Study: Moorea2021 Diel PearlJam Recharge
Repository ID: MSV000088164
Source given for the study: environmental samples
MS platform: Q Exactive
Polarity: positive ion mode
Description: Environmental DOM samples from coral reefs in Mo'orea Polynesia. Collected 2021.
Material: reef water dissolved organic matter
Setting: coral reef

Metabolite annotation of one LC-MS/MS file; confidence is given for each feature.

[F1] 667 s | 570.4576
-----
- 89.060 : 100 [C4H9O2+]
- 133.086 : 72 [C6H13O3+]
- 371.228 : 31 [C16H35O9+]
- 177.112 : 21 [C8H17O4+]
- 283.176 : 4 [C12H27O7+]
- 87.044 : 4
- 327.202 : 3
- 221.139 : 3
- 131.070 : 2
-----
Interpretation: Ion C29H64NO9+, likely [M+NH4]+ of C29H60O9; structure open. Class: Organooxygen compounds.
Candidates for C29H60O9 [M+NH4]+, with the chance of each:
  26% CCCCCCCCCCCC(C)OCCOCCOCCOCCOCCOCCOCCOCCO
  14% CCCCCCCCCCCCCOCCOCCOCCOCCOCCOCCOCCOCCO
  4% CCCCCCCCCCC(CC)OCCOCCOCCOCCOCCOCCOCCOCCO (in silico)
  3% CCCCCCC(CCCCCC)OCCOCCOCCOCCOCCOCCOCCOCCO (in silico)
  53% something else

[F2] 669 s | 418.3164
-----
- 111.044 : 100 [C6H7O2+]
- 161.081 : 82 [C7H13O4+]
- 143.070 : 77 [C7H11O3+]
- 129.055 : 59 [C6H9O3+]
- 229.180 : 49 [C13H25O3+]
- 115.076 : 48 [C6H11O2+]
- 101.060 : 21 [C5H9O2+]
- 83.049 : 20 [C5H7O+]
- 109.102 : 14 [C8H13+]
- 95.086 : 12 [C7H11+]
- 241.215 : 10 [C15H29O2+]
- 81.070 : 9 [C6H9+]
- 147.065 : 9 [C6H11O4+]
- 209.191 : 9
- 153.091 : 9 [C9H13O2+]
- 201.148 : 8 [C11H21O3+]
- 215.165 : 8 [C12H23O3+]
- 97.065 : 8 [C6H9O+]
- 137.096 : 7 [C9H13O+]
- 191.180 : 7 [C14H23+]
- 107.085 : 7 [C8H11+]
- 123.116 : 6 [C9H15+]
- 135.117 : 6 [C10H15+]
- 85.065 : 6 [C5H9O+]
- 125.097 : 6 [C8H13O+]
- 337.238 : 6 [C20H33O4+ (C2H11NO2 lost)]
- 93.070 : 6 [C7H9+]
- 333.195 : 6
-----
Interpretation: Ion C22H44NO6+, likely [M+NH4]+ of C22H40O6; structure open. Class: Fatty Acyls.

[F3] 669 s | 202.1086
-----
- 161.082 : 100 [C8H9N4+ (C2H3N lost)]
- 202.109 : 42 [C10H12N5+ precursor]
- 179.093 : 19
- 120.056 : 19 [C6H6N3+ (C4H6N2 lost)]
- 93.045 : 9 [C5H5N2+]
- 79.029 : 9 [C4H3N2+]
- 134.071 : 6 [C7H8N3+ (C3H4N2 lost)]
- 121.063 : 6
- 175.098 : 6 [C9H11N4+ (HCN lost)]
- 162.090 : 4
- 136.087 : 3
- 95.061 : 3
- 119.060 : 3
- 129.147 : 2
- 81.045 : 2
-----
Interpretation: Composition C10H12N5+; not identified further.

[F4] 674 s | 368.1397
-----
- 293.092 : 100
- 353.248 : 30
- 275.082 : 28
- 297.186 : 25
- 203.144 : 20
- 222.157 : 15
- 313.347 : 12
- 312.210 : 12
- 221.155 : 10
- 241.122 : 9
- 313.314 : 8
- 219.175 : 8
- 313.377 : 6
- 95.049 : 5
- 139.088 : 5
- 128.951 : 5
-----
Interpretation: Unassigned.

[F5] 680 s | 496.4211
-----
- 89.060 : 100
- 133.086 : 67
- 283.175 : 64 [C12H27O7+]
- 177.112 : 19
- 239.150 : 5 [C10H23O6+]
- 195.123 : 4
-----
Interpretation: Ion C26H58NO7+, likely [M+NH4]+ of C26H54O7; structure open. Class: Organooxygen compounds.
Candidates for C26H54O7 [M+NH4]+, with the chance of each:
  30% 3,6,9,12,15,18-Hexaoxadotriacontan-1-ol, CCCCCCCCCCCCCCOCCOCCOCCOCCOCCOCCO
  7% CCCCCCCCCCCCC(C)OCCOCCOCCOCCOCCOCCO (in silico)
  63% something else

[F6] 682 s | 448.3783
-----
- 227.165 : 100 [C13H23O3+]
- 199.133 : 83 [C11H19O3+]
- 185.118 : 62 [C10H17O3+]
- 166.123 : 58 [C10H16NO+]
- 213.148 : 53 [C12H21O3+]
- 149.096 : 45 [C10H13O+]
- 313.240 : 41
- 109.102 : 32 [C8H13+]
- 186.149 : 25 [C10H20NO2+]
- 95.086 : 22 [C7H11+]
- 85.065 : 21 [C5H9O+]
- 123.117 : 18 [C9H15+]
- 341.269 : 16
- 313.323 : 15
- 107.086 : 14 [C8H11+]
- 81.070 : 14 [C6H9+]
- 121.101 : 12 [C9H13+]
- 167.107 : 12 [C10H15O2+]
- 148.112 : 12 [C10H14N+]
- 131.107 : 12 [C7H15O2+]
- 149.024 : 11 [C8H5O3+]
- 103.076 : 10 [C5H11O2+]
- 313.288 : 10 [C23H37+]
- 430.367 : 8
- 133.101 : 8 [C10H13+]
- 154.124 : 8 [C9H16NO+]
- 109.065 : 7 [C7H9O+]
- 83.086 : 7 [C6H11+]
-----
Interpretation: Composition C28H50NO3+; not identified further.

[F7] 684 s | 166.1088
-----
- 125.082 : 100 [C5H9N4+ (C2H3N lost)]
- 124.087 : 40 [C6H10N3+ (CH2N2 lost)]
- 166.109 : 34 [C7H12N5+ precursor]
- 149.082 : 18 [C7H9N4+ (NH3 lost)]
- 107.060 : 4 [C6H7N2+ (CH5N3 lost)]
- 148.087 : 3
- 123.092 : 2
- 83.060 : 2
- 138.066 : 2
- 123.075 : 2
-----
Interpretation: Composition C7H12N5+; not identified further.

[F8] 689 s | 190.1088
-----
- 149.082 : 100 [C7H9N4+ (C2H3N lost)]
- 190.109 : 28 [C9H12N5+ precursor]
- 173.082 : 16 [C9H9N4+ (NH3 lost)]
- 80.050 : 14 [C5H6N+]
- 108.056 : 13 [C5H6N3+ (C4H6N2 lost)]
- 124.087 : 13 [C6H10N3+ (C3H2N2 lost)]
- 148.087 : 10 [C8H10N3+ (CH2N2 lost)]
- 122.071 : 9 [C6H8N3+ (C3H4N2 lost)]
- 150.090 : 9
- 163.098 : 7 [C8H11N4+ (HCN lost)]
- 167.007 : 6
- 85.040 : 6
- 107.060 : 6 [C6H7N2+ (C3H5N3 lost)]
- 132.056 : 5 [C7H6N3+ (C2H6N2 lost)]
- 148.996 : 5
- 110.071 : 5 [C5H8N3+ (C4H4N2 lost)]
- 148.074 : 4
- 108.064 : 4
- 81.045 : 4
- 147.067 : 4
- 95.060 : 3
- 134.071 : 2
- 83.060 : 2
- 111.079 : 2
- 167.093 : 2
-----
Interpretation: Composition C9H12N5+; not identified further.

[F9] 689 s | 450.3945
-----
- 107.086 : 100 [C8H11+]
- 151.112 : 31 [C10H15O+]
- 169.123 : 13 [C10H17O2+]
- 123.117 : 8 [C9H15+]
- 282.279 : 7 [C18H36NO+]
- 133.101 : 7 [C10H13+]
- 95.049 : 5 [C6H7O+]
- 168.138 : 3
- 93.070 : 3
- 95.086 : 2
-----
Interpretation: Tentative composition C28H52NO3+.

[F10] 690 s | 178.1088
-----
- 137.082 : 100 [C6H9N4+ (C2H3N lost)]
- 161.082 : 73 [C8H9N4+ (NH3 lost)]
- 178.109 : 72 [C8H12N5+ precursor]
- 136.087 : 35 [C7H10N3+ (CH2N2 lost)]
- 95.060 : 34 [C5H7N2+ (C3H5N3 lost)]
- 110.071 : 29 [C5H8N3+ (C3H4N2 lost)]
- 96.056 : 25 [C4H6N3+ (C4H6N2 lost)]
- 120.056 : 15 [C6H6N3+ (C2H6N2 lost)]
- 136.074 : 9
- 135.066 : 7 [C6H7N4+ (C2H5N lost)]
- 151.097 : 7 [C7H11N4+ (HCN lost)]
- 122.071 : 6 [C6H8N3+ (C2H4N2 lost)]
- 124.087 : 6 [C6H10N3+ (C2H2N2 lost)]
- 109.076 : 5 [C6H9N2+ (C2H3N3 lost)]
- 138.090 : 5
- 154.097 : 5
- 112.087 : 5 [C5H10N3+ (C3H2N2 lost)]
- 121.063 : 4
- 86.024 : 4
- 83.060 : 4 [C4H7N2+ (C4H5N3 lost)]
- 134.071 : 4 [C7H8N3+ (CH4N2 lost)]
- 111.092 : 4
- 93.045 : 4
- 81.045 : 4
- 149.082 : 3
- 111.079 : 3
- 94.053 : 3
- 108.056 : 3
-----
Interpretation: Composition C8H12N5+; not identified further.

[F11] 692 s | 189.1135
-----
- 148.087 : 100 [C8H10N3+ (C2H3N lost)]
- 107.061 : 78 [C6H7N2+ (C4H6N2 lost)]
- 189.114 : 54 [C10H13N4+ precursor]
- 149.095 : 4
- 174.078 : 3
- 108.068 : 2
- 121.076 : 2
-----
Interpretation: Composition C10H13N4+; not identified further.

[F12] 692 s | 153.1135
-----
- 112.087 : 100 [C5H10N3+ (C2H3N lost)]
- 153.114 : 76 [C7H13N4+ precursor]
- 136.087 : 39 [C7H10N3+ (NH3 lost)]
- 110.071 : 30 [C5H8N3+ (C2H5N lost)]
- 111.092 : 27 [C6H11N2+ (CH2N2 lost)]
- 111.079 : 25
- 95.060 : 24 [C5H7N2+ (C2H6N2 lost)]
- 85.076 : 14 [C4H9N2+ (C3H4N2 lost)]
- 109.076 : 8 [C6H9N2+ (CH4N2 lost)]
- 126.103 : 5 [C6H12N3+ (HCN lost)]
- 111.068 : 4
- 83.061 : 3
- 97.076 : 3
- 123.075 : 2
- 98.071 : 2
-----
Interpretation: Composition C7H13N4+; not identified further.
